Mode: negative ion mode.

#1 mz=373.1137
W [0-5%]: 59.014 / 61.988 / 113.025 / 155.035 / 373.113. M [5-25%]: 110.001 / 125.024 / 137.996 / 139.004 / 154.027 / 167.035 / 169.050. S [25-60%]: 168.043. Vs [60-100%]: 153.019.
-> Ion C16H21O10-, likely [M-H]- of C16H22O10; structure open. (p = 0.99). Energy setting: 27.5.
Peaks:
  373.113 = C16H21O10- (precursor)
  169.050 = C8H9O4-
  168.043 = C8H8O4-•
  167.035 = C8H7O4-
  153.019 = C7H5O4-
  125.024 = C6H5O3-

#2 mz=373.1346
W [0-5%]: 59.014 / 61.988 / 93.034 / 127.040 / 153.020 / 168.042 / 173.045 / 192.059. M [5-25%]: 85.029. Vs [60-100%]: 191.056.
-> Unassigned. Energy setting: 27.5.

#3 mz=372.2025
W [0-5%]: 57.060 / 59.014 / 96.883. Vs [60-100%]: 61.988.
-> Composition C18H30NO7-; not identified further. (p = 0.98). Energy setting: 27.5.

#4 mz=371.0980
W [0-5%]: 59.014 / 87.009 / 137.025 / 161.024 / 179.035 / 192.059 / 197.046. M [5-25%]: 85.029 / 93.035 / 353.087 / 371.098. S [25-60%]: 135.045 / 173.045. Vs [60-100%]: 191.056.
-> Ion C16H19O10-, likely [M-H]- of C16H20O10; structure open. Class: Organooxygen compounds. (p = 0.90). Energy setting: 27.5.
Peaks:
  371.098 = C16H19O10- (precursor)
  191.056 = C7H11O6-
  173.045 = C7H9O5-
  135.045 = C8H7O2-
  93.035 = C6H5O-
  85.029 = C4H5O2-
Chance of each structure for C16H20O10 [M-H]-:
  O=C(CC(O)c1ccc(O)c(O)c1)OC1CC(O)(C(=O)O)CC(O)C1O 0.25
  O=C(O)C(Cc1ccc(O)c(O)c1)OC1CC(O)(C(=O)O)CC(O)C1O 0.03
  other 0.72

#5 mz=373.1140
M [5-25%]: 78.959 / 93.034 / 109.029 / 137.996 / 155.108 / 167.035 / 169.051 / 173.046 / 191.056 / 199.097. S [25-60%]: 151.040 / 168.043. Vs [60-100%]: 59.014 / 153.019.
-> Ion C16H21O10-, likely [M-H]- of C16H22O10; structure open. (p = 0.94). Energy setting: 27.5.
Peaks:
  191.056 = C7H11O6-
  173.046 = C7H9O5-
  169.051 = C8H9O4-
  168.043 = C8H8O4-•
  167.035 = C8H7O4-
  155.108 = C9H15O2-
  153.019 = C7H5O4-
  151.040 = C8H7O3-
  109.029 = C6H5O2-
  93.034 = C6H5O-
  59.014 = C2H3O2-

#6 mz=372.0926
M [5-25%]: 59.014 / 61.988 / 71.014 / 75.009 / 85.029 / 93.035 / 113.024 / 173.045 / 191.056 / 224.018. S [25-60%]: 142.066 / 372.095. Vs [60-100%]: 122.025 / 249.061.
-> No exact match. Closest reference: 6-(3-benzoyloxy-2-hydroxypropoxy)-3,4,5-trihydroxyoxane-2-carboxylic acid, O=C(OCC(O)COC1OC(C(=O)O)C(O)C(O)C1O)c1ccccc1 ([M-H]- 371.0984), shifted by +0.9952 (+N -CH). That gives C15H19NO10 ([M-H]-). The scaffold is a hypothesis. Energy setting: 27.5.
Peaks:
  372.095 = C15H18NO10- (precursor)
  249.061 = C9H13O8-
  122.025 = C6H4NO2-
  113.024 = C5H5O3-
  93.035 = C6H5O-
  85.029 = C4H5O2-
  75.009 = C2H3O3-
  71.014 = C3H3O2-
  59.014 = C2H3O2-

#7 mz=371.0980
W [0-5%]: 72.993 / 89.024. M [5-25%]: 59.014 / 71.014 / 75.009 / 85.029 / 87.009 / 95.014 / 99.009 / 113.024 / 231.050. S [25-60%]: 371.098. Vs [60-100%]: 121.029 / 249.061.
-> [M-H]-, C16H20O10, O=C(OCC(O)COC1OC(C(=O)O)C(O)C(O)C1O)c1ccccc1, 6-(3-benzoyloxy-2-hydroxypropoxy)-3,4,5-trihydroxyoxane-2-carboxylic acid [level 2] Regioisomers cannot be ruled out by MS2. Energy setting: 27.5.
Peaks:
  371.098 = C16H19O10- (precursor)
  249.061 = C9H13O8-
  231.050 = C9H11O7-
  121.029 = C7H5O2-
  113.024 = C5H5O3-
  99.009 = C4H3O3-
  95.014 = C5H3O2-
  89.024 = C3H5O3-
  87.009 = C3H3O3-
  85.029 = C4H5O2-
  75.009 = C2H3O3-
  72.993 = C2HO3-
  71.014 = C3H3O2-
  59.014 = C2H3O2-

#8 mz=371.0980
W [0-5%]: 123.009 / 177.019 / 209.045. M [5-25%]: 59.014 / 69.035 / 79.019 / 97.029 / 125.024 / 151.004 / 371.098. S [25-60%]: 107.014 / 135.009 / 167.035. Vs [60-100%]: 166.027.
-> Ion C16H19O10-, likely [M-H]- of C16H20O10; structure open. Class: Organooxygen compounds. (p = 0.99). Energy setting: 27.5.
Peaks:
  371.098 = C16H19O10- (precursor)
  209.045 = C10H9O5-
  167.035 = C8H7O4-
  166.027 = C8H6O4-•
  125.024 = C6H5O3-
  97.029 = C5H5O2-
  79.019 = C5H3O-
  69.035 = C4H5O-
  59.014 = C2H3O2-
Chance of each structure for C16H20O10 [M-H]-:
  COC(=O)c1cc(OC2OC(COC(C)=O)C(O)C(O)C2O)ccc1O (in silico) 0.13
  COC(=O)c1cc(O)ccc1OC1OC(COC(C)=O)C(O)C(O)C1O (in silico) 0.04
  other 0.83

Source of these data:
Source given for the study: Coffea arabica
Instrument: Q Exactive
Data set: Reference metabolome of Coffea arabica, several tissues, redundant spectra removed
